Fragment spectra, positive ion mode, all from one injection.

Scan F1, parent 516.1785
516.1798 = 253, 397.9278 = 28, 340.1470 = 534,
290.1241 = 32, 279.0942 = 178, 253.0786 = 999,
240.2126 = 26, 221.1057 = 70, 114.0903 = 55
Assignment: Likely formula C25H29N3O7S ([M+H]+, ion C25H30N3O7S+). Class: Benzothiazepines. Estimated probability 0.99. RT 11.9 min.
Structure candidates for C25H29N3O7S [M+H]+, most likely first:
O=C(O)C1OC(OCCN2CCN(C3=Nc4ccccc4Sc4ccccc43)CC2)C(O)C(O)C1O (in silico) 23%
something else 77%
Annotated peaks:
114.0903: C6H12NO+
221.1057: C15H13N2+
253.0786: C15H13N2S+
516.1798: C25H30N3O7S+ (precursor)

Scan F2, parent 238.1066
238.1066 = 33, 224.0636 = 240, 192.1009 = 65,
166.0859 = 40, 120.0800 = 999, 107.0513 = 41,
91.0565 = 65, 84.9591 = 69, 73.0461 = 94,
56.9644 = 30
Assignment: Likely formula C12H15NO4 ([M+H]+, ion C12H16NO4+). Class: Carboxylic acids and derivatives. Estimated probability 0.99. RT 11.1 min.
Structure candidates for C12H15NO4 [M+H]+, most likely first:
N-lactoyl-phenylalanine, CC(O)C(=O)NC(Cc1ccccc1)C(=O)O 18%
something else 82%
Annotated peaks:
120.0800: C8H10N+
166.0859: C9H12NO2+
192.1009: C11H14NO2+
238.1066: C12H16NO4+ (precursor)

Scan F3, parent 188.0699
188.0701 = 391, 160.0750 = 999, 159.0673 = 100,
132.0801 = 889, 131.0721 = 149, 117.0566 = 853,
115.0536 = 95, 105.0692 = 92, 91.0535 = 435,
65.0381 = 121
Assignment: The ion is C11H10NO2+. Estimated probability 0.99. RT 10.9 min.
Annotated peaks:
65.0381: C5H5+
91.0535: C7H7+
105.0692: C8H9+
115.0536: C9H7+
117.0566: C8H7N+•
131.0721: C9H9N+•
132.0801: C9H10N+
159.0673: C10H9NO+•
160.0750: C10H10NO+
188.0701: C11H10NO2+ (precursor)

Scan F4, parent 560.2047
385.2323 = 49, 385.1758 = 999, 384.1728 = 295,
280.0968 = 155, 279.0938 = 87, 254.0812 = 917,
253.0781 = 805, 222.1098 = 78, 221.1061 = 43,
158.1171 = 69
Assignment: Likely formula C27H33N3O8S ([M+H]+, ion C27H34N3O8S+). Class: Benzothiazepines. Estimated probability 0.97. RT 11.7 min.
Structure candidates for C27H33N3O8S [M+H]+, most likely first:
O=C(O)C1OC(OCCOCCN2CCN(C3=Nc4ccccc4Sc4ccccc43)CC2)C(O)C(O)C1O (in silico) 21%
something else 79%
Annotated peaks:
158.1171: C8H16NO2+
221.1061: C15H13N2+
253.0781: C15H13N2S+
254.0812: C18H10N2+•
279.0938: C17H15N2S+
280.0968: C20H12N2+•
385.1758: C18H29N2O5S+

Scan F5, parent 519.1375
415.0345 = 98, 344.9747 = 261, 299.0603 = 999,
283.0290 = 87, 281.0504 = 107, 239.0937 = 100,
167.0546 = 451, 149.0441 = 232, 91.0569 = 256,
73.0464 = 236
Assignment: Unknown. RT 10.8 min.

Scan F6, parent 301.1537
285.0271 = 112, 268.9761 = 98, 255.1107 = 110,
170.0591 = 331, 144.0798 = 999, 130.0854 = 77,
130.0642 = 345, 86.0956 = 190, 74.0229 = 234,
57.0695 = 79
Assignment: The ion is C17H21N2O3+. Estimated probability 0.99. RT 10.5 min.
Annotated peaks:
57.0695: C4H9+
74.0229: C2H4NO2+
86.0956: C5H12N+
130.0642: C9H8N+
130.0854: C6H12NO2+
144.0798: C10H10N+
170.0591: C11H8NO+
255.1107: C15H15N2O2+

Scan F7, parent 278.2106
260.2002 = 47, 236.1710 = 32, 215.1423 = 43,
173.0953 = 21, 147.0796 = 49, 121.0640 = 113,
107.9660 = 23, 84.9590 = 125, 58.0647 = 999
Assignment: Venlafaxine, C17H27NO2, [M+H]+, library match (level 2). SMILES COc1ccc(C(CN(C)C)C2(O)CCCCC2)cc1. (Phenol ethers). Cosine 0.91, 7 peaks. RT 11.6 min.
Annotated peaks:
58.0647: C3H8N+ dimethyliminium
121.0640: C8H9O+
147.0796: C10H11O+
215.1423: C15H19O+

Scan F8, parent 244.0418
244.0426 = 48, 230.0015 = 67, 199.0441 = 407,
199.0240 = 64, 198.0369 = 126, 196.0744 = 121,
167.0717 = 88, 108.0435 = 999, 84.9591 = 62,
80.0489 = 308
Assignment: Likely formula C13H9NO2S ([M+H]+, ion C13H10NO2S+). Estimated probability 0.72. RT 11.9 min.
Annotated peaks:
80.0489: C5H6N+
108.0435: C6H6NO+
196.0744: C13H10NO+
199.0441: C12H9NS+•
244.0426: C13H10NO2S+ (precursor)

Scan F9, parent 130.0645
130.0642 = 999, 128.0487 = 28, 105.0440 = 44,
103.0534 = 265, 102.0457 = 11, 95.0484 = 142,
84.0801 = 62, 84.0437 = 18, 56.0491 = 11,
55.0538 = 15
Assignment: C9H7N, seen as [M+H]+. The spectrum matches Quinoline, c1ccc2ncccc2c1 (MSI level 2). Alternative with the same formula: Isoquinoline (c1ccc2cnccc2c1). Belongs to Organoheterocyclic compounds / Quinolines and derivatives. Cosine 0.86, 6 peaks. RT 11.1 min.
Annotated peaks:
103.0534: C8H7+
130.0642: C9H8N+ (precursor)

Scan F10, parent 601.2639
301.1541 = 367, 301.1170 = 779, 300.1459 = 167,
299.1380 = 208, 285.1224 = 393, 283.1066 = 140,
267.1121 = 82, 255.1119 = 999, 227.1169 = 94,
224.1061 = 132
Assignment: Likely formula C33H36N4O7 ([M+H]+, ion C33H37N4O7+). Class: Tetrapyrroles and derivatives. Estimated probability 0.98. RT 11.8 min.
Annotated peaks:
224.1061: C15H14NO+
227.1169: C14H15N2O+
255.1119: C15H15N2O2+
283.1066: C16H15N2O3+
301.1170: C16H17N2O4+

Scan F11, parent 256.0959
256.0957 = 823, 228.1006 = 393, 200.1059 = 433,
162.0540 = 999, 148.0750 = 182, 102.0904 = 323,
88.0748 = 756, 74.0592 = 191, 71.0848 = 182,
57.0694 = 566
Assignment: The ion is C15H14NO3+. Estimated probability 0.99. RT 11.9 min.
Annotated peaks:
74.0592: C3H8NO+
148.0750: C9H10NO+
162.0540: C9H8NO2+
200.1059: C13H14NO+
228.1006: C14H14NO2+
256.0957: C15H14NO3+ (precursor)

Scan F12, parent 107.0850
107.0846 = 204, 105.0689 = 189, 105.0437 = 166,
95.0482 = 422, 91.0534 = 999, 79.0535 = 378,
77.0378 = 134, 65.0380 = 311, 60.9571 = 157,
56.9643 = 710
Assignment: The ion is C8H11+. May be an in-source fragment. Estimated probability 0.96. RT 11.7 min.
Annotated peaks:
65.0380: C5H5+
77.0378: C6H5+
79.0535: C6H7+
91.0534: C7H7+
107.0846: C8H11+ (precursor)

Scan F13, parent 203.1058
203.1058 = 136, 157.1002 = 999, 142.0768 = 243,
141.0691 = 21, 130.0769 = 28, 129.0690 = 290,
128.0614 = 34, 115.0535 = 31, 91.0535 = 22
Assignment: The ion is C13H15O2+. Estimated probability 1.00. RT 11.5 min.
Annotated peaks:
129.0690: C10H9+
142.0768: C11H10+•
157.1002: C12H13+
203.1058: C13H15O2+ (precursor)

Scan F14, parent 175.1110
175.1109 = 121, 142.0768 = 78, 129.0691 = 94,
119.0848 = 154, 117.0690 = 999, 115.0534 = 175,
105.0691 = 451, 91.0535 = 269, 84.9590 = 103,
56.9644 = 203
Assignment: The ion is C12H15O+. Estimated probability 0.99. RT 11.5 min.
Annotated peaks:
91.0535: C7H7+
105.0691: C8H9+
115.0534: C9H7+
117.0690: C9H9+
119.0848: C9H11+
129.0691: C10H9+
175.1109: C12H15O+ (precursor)

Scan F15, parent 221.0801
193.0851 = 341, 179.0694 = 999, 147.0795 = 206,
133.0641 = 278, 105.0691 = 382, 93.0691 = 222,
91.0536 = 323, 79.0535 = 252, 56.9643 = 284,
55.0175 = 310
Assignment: The ion is C12H13O4+. Estimated probability 0.99. RT 11.7 min.
Annotated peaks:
55.0175: C3H3O+
79.0535: C6H7+
91.0536: C7H7+
93.0691: C7H9+
105.0691: C8H9+
133.0641: C9H9O+
147.0795: C10H11O+
179.0694: C10H11O3+
193.0851: C11H13O3+

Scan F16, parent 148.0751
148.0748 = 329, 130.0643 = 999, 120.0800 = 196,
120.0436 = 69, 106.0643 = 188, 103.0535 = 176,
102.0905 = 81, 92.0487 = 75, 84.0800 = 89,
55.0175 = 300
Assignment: The ion is C9H10NO+. Estimated probability 1.00. RT 10.7 min.
Annotated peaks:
55.0175: C3H3O+
92.0487: C6H6N+
103.0535: C8H7+
106.0643: C7H8N+
120.0436: C7H6NO+
120.0800: C8H10N+
130.0643: C9H8N+
148.0748: C9H10NO+ (precursor)

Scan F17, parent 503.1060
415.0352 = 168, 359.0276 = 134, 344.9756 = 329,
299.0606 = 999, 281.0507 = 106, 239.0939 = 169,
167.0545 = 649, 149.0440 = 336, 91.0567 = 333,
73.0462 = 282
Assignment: No annotation. RT 11.0 min.

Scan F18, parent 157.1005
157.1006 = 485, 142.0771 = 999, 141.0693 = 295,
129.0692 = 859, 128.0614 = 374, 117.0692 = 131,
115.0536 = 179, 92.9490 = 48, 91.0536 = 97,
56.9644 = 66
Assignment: The ion is C12H13+. Estimated probability 1.00. Co-elutes with F13, which gives this ion as a fragment: possibly formed in the source. RT 11.5 min.
Annotated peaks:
91.0536: C7H7+
115.0536: C9H7+
117.0692: C9H9+
128.0614: C10H8+•
129.0692: C10H9+
141.0693: C11H9+
142.0771: C11H10+•
157.1006: C12H13+ (precursor)

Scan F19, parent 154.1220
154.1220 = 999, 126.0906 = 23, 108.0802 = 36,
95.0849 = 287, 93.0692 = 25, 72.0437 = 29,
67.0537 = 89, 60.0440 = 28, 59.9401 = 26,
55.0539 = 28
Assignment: Likely formula C9H15NO ([M+H]+, ion C9H16NO+). Estimated probability 0.76. RT 11.9 min.
Structure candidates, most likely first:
gabapentin, NCC1(CC(=O)O)CCCCC1 as [M+H-H2O]+ 9%
Gabapentin-lactam, O=C1CC2(CCCCC2)CN1 as [M+H]+ 6%
something else 85%
Annotated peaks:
55.0539: C4H7+
60.0440: C2H6NO+
67.0537: C5H7+
72.0437: C3H6NO+
93.0692: C7H9+
95.0849: C7H11+
108.0802: C7H10N+
126.0906: C7H12NO+
154.1220: C9H16NO+ (precursor)

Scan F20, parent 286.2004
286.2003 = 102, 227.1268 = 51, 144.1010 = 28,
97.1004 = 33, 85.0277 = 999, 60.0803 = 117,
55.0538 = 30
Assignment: The ion is C15H28NO4+. Estimated probability 1.00. RT 12.0 min.
Annotated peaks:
60.0803: C3H10N+
85.0277: C4H5O2+
227.1268: C12H19O4+
286.2003: C15H28NO4+ (precursor)

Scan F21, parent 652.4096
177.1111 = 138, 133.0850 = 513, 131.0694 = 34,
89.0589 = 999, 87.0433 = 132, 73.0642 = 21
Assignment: Level 3: C28H58O15 | [M+NH4]+ | HO-PEG14-OH or isomer | OCCOCCOCCOCCOCCOCCOCCOCCOCCOCCOCCOCCOCCOCCO. RT 11.7 min.
Annotated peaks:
73.0642: C4H9O+
87.0433: C4H7O2+
89.0589: C4H9O2+
131.0694: C6H11O3+
133.0850: C6H13O3+
177.1111: C8H17O4+

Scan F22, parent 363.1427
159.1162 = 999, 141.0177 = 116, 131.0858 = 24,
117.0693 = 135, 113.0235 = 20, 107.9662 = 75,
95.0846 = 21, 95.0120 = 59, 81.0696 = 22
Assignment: The ion is C19H23O7+. Estimated probability 0.98. RT 11.9 min.
Annotated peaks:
95.0120: C5H3O2+
117.0693: C9H9+
141.0177: C6H5O4+
159.1162: C12H15+

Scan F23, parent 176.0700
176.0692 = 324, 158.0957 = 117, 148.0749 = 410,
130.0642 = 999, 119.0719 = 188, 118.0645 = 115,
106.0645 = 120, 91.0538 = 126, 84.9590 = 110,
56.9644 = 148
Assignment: The ion is C10H10NO2+. Estimated probability 1.00. RT 10.7 min.
Structure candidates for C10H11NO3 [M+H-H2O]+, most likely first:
4-(2-aminophenyl)-4-oxobutanoic acid, Nc1ccccc1C(=O)CCC(=O)O 31%
4-Anilino-4-oxobutanoic acid, O=C(O)CCC(=O)Nc1ccccc1 4%
something else 65%
Annotated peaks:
91.0538: C7H7+
106.0645: C7H8N+
118.0645: C8H8N+
119.0719: C8H9N+•
130.0642: C9H8N+
148.0749: C9H10NO+
176.0692: C10H10NO2+ (precursor)

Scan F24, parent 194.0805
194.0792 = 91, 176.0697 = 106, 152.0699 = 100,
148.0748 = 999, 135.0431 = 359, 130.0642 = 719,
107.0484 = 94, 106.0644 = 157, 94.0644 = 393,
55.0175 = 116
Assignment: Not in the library, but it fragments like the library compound (CC(O)CNC(C(=O)O)c1ccccc1) offset by -16.0313 = -CH4. So [M+H]+ of C10H11NO3. The scaffold is a hypothesis. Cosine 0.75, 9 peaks. RT 10.7 min.
Annotated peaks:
106.0644: C7H8N+
107.0484: C7H7O+
130.0642: C9H8N+
135.0431: C8H7O2+
148.0748: C9H10NO+
176.0697: C10H10NO2+
194.0792: C10H12NO3+ (precursor)

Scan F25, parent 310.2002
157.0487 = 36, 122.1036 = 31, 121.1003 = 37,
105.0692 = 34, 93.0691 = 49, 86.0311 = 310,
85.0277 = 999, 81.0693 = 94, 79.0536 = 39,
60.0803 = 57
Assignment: The ion is C17H28NO4+. Class: Fatty Acyls. Estimated probability 0.95. RT 12.1 min.
Annotated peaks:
60.0803: C3H10N+
81.0693: C6H9+
85.0277: C4H5O2+
93.0691: C7H9+

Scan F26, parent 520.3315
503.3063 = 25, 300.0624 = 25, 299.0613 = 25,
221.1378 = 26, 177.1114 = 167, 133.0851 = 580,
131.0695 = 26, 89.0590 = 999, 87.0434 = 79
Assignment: [M+NH4]+ of undecaethylene glycol (C22H46O12); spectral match. OCCOCCOCCOCCOCCOCCOCCOCCOCCOCCOCCO. Belongs to Organic oxygen compounds / Organooxygen compounds. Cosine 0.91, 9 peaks. RT 10.7 min.
Annotated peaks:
87.0434: C4H7O2+
89.0590: C4H9O2+ (piece *CCOCCO)
131.0695: C6H11O3+
133.0851: C6H13O3+ (piece *CCOCCOCCO)
177.1114: C8H17O4+ (piece *CCOCCOCCOCCO)

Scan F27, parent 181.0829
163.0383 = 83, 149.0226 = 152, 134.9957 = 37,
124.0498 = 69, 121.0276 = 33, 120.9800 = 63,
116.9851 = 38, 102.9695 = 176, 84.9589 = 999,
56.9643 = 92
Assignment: Unassigned. RT 11.6 min.

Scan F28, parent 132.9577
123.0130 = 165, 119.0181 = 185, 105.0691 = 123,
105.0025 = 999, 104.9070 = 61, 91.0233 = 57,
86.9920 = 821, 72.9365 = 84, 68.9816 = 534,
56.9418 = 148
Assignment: No annotation. RT 11.9 min.

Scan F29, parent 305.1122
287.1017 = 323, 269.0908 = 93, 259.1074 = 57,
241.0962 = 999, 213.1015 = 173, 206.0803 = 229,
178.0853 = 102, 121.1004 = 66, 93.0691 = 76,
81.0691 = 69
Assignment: Likely formula C15H16N2O5 ([M+H]+, ion C15H17N2O5+). Estimated probability 0.91. RT 11.9 min.
Annotated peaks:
81.0691: C6H9+
93.0691: C7H9+
121.1004: C9H13+
178.0853: C10H12NO2+
206.0803: C11H12NO3+
213.1015: C13H13N2O+
241.0962: C14H13N2O2+
269.0908: C15H13N2O3+

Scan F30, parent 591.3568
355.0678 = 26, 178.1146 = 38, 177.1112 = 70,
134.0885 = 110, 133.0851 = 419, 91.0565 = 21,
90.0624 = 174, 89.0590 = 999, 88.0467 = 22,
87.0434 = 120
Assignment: [M+H]+ of C26H54O14. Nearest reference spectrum HO-PEG13-OH, OCCOCCOCCOCCOCCOCCOCCOCCOCCOCCOCCOCCOCCO; the fit is partial, so an isomer is as likely. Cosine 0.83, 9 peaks. RT 11.4 min.
Annotated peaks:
87.0434: C4H7O2+
89.0590: C4H9O2+
133.0851: C6H13O3+
177.1112: C8H17O4+

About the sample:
Organism or sample type: Homo sapiens
Mass spectrometer: Orbitrap Fusion Lumos
Study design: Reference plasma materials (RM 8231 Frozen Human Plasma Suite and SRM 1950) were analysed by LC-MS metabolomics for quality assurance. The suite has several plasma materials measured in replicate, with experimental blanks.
This injection: extract: cold ethanol protein precipitation; material: plasma (NIST RM 8231 suite); group: suite 2 material C; method: C18 HSS T3, positive mode
Project: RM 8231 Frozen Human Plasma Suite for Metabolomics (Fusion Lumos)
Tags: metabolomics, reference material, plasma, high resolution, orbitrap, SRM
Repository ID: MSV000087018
